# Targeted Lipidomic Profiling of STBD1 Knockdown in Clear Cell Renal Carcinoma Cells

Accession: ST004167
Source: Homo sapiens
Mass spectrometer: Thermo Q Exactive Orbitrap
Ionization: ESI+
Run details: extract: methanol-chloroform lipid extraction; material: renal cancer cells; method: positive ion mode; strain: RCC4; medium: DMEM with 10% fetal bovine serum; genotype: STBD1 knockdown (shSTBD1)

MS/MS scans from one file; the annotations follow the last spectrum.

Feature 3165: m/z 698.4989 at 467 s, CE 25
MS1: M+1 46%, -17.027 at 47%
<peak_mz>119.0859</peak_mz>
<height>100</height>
<annotation>"C9H11+"</annotation>
Feature 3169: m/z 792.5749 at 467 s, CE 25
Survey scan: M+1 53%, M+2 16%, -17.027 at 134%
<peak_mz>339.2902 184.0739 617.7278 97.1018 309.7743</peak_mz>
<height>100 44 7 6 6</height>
<annotation>"C21H39O3+" "C5H15NO4P+" "" "C7H13+" ""</annotation>
Feature 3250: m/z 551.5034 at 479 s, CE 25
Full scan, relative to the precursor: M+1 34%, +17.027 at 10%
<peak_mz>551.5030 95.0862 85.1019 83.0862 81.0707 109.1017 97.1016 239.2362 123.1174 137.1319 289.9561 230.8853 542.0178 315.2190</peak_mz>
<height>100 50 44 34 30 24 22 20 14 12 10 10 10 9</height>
<annotation>"precursor" "C7H11+" "C6H13+" "C6H11+" "C6H9+" "C8H13+" "C7H13+" "" "C9H15+" "" "" "" "" ""</annotation>
Feature 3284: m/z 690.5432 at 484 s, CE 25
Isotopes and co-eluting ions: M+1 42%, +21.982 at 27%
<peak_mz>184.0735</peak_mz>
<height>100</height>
<annotation>"C5H15NO4P+"</annotation>
Feature 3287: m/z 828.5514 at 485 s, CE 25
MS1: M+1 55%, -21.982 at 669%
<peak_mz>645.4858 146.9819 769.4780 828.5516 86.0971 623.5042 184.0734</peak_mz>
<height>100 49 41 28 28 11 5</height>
<annotation>"C34H71NaO7P+" "C2H5NaO4P+" "" "precursor" "C5H12N+" "" ""</annotation>
Feature 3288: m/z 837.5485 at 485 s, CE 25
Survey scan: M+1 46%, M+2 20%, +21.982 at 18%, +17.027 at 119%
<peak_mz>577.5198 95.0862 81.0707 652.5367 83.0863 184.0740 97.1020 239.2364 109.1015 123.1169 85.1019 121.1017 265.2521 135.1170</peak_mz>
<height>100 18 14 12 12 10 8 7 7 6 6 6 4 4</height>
<annotation>"C37H69O4+" "C7H11+" "C6H9+" "" "C6H11+" "C9H12O4+•" "C7H13+" "" "C8H13+" "C9H15+" "C6H13+" "C9H13+" "" "C10H15+"</annotation>
Feature 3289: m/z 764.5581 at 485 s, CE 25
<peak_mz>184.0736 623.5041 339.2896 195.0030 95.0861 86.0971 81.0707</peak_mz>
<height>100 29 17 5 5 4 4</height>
<annotation>"C5H15NO4P+" "C34H72O7P+" "" "" "C7H11+" "C5H12N+" "C6H9+"</annotation>
Feature 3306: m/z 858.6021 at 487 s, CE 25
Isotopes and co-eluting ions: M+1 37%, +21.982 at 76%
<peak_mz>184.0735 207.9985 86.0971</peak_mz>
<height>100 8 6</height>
<annotation>"C5H15NO4P+" "" "C5H12N+"</annotation>
Feature 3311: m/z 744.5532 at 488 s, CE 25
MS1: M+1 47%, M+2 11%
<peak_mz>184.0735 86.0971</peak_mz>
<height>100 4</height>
<annotation>"C5H15NO4P+" "C5H12N+"</annotation>
Feature 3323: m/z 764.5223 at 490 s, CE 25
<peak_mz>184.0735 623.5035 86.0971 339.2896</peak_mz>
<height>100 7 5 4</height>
<annotation>"C5H15NO4P+" "" "C5H12N+" ""</annotation>
Feature 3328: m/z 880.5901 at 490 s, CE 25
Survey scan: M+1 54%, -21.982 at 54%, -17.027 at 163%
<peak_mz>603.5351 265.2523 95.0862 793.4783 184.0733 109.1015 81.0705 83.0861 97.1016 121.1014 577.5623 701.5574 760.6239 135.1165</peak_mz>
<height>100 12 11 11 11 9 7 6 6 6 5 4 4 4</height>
<annotation>"" "" "C7H11+" "" "" "C8H13+" "C6H9+" "C6H11+" "C7H13+" "C9H13+" "" "C40H77O9+" "" "C10H15+"</annotation>
Feature 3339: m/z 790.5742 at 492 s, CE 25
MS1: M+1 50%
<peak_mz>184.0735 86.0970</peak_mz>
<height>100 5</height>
<annotation>"C5H15NO4P+" "C5H12N+"</annotation>
Feature 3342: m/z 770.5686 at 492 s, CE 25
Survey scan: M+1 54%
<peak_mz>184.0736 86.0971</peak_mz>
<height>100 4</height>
<annotation>"C5H15NO4P+" "C5H12N+"</annotation>
Feature 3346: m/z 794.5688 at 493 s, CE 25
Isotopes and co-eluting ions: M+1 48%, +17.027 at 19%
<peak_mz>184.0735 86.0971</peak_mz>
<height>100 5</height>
<annotation>"C5H15NO4P+" "C5H12N+"</annotation>
Feature 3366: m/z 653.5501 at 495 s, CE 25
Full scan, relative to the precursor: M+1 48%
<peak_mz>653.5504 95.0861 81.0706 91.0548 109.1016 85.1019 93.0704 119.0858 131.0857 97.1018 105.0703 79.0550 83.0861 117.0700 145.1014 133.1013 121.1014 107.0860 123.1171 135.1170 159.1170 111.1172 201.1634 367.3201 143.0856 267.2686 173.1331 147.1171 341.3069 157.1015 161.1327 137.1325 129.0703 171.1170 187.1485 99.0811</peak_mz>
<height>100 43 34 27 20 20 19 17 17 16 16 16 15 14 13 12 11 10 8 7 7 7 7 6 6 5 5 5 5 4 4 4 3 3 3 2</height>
<annotation>"precursor" "C7H11+" "C6H9+" "C7H7+" "C8H13+" "C6H13+" "C7H9+" "C9H11+" "C10H11+" "C7H13+" "C8H9+" "C6H7+" "C6H11+" "C9H9+" "C11H13+" "C10H13+" "C9H13+" "C8H11+" "C9H15+" "C10H15+" "C12H15+" "C8H15+" "" "" "C11H11+" "C18H35O+" "C13H17+" "C11H15+" "C21H41O3+" "C12H13+" "C12H17+" "C10H17+" "C10H9+" "C13H15+" "C14H19+" "C6H11O+"</annotation>
Feature 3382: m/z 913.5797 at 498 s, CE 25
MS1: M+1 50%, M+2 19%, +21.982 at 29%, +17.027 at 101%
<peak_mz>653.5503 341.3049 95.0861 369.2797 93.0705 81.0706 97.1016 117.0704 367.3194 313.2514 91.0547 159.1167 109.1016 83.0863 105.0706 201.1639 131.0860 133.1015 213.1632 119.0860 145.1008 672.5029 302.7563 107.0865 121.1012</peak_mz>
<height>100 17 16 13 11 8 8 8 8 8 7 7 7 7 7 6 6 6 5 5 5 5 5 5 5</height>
<annotation>"C36H78O7P+" "" "C7H11+" "C25H37O2+" "C7H9+" "C6H9+" "C7H13+" "C9H9+" "" "" "C7H7+" "C12H15+" "C8H13+" "C6H11+" "C8H9+" "C15H21+" "C10H11+" "C10H13+" "" "C9H11+" "" "" "" "C8H11+" "C9H13+"</annotation>
Feature 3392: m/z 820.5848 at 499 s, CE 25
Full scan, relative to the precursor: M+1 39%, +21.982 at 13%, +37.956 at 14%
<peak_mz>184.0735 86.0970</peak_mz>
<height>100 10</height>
<annotation>"C5H15NO4P+" "C5H12N+"</annotation>
Feature 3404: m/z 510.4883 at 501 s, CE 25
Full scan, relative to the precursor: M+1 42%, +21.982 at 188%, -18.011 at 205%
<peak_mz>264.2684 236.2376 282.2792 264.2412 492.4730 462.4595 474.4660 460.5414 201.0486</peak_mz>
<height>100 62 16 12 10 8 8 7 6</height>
<annotation>"" "C16H30N+" "" "" "" "" "" "" ""</annotation>

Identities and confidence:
3165 (698.4989): Best ion formula, uncertain: C42H68NO7+.
3169 (792.5749): Ion formula C42H83NO10P+; adduct and structure open. Likely class: Glycerophospholipids. Estimated probability 0.97.
3250 (551.5034): Ion formula C35H67O4+; adduct and structure open. Likely class: Glycerolipids. Estimated probability 1.00.
3284 (690.5432): Level 3: PC O-30:1 | C38H76NO7P | [M+H]+.
3287 (828.5514): Likely formula C46H80NO8P ([M+Na]+, ion C46H80NNaO8P+).
3288 (837.5485): Likely formula C43H81O13P ([M+H]+, ion C43H82O13P+). Estimated probability 0.94.
3289 (764.5581): Likely formula C44H78NO7P ([M+H]+, ion C44H79NO7P+). Likely class: Glycerophospholipids.
3306 (858.6021): Lipid: PC 42:8 (C50H84NO8P, [M+H]+).
3311 (744.5532): Likely formula C41H78NO8P ([M+H]+, ion C41H79NO8P+). Likely class: Glycerophospholipids.
3323 (764.5223): Ion formula C43H75NO8P+; adduct and structure open. Likely class: Glycerophospholipids.
3328 (880.5901): phosphatidylinositol; PI 36:2; C45H83O13P; [M+NH4]+.
3339 (790.5742): Lipid PC O-38:7 (C46H80NO7P, [M+H]+); chains and positions are not fixed.
3342 (770.5686): Likely formula C43H80NO8P ([M+H]+, ion C43H81NO8P+). Likely class: Glycerophospholipids. Estimated probability 0.98.
3346 (794.5688): Likely formula C45H80NO8P ([M+H]+, ion C45H81NO8P+). Likely class: Glycerophospholipids. Estimated probability 1.00.
3366 (653.5501): Ion formula C43H73O4+; adduct and structure open. Likely class: Glycerolipids. Estimated probability 0.98.
3382 (913.5797): Lipid PI 40:5 (C49H85O13P, [M+H]+); chains and positions are not fixed. Estimated probability 0.94.
3392 (820.5848): Ion formula C47H83NO8P+; adduct and structure open. Likely class: Glycerophospholipids. Estimated probability 0.99.
3404 (510.4883): Lipid: Cer 32:1;O2 (C32H63NO3, [M+H]+).
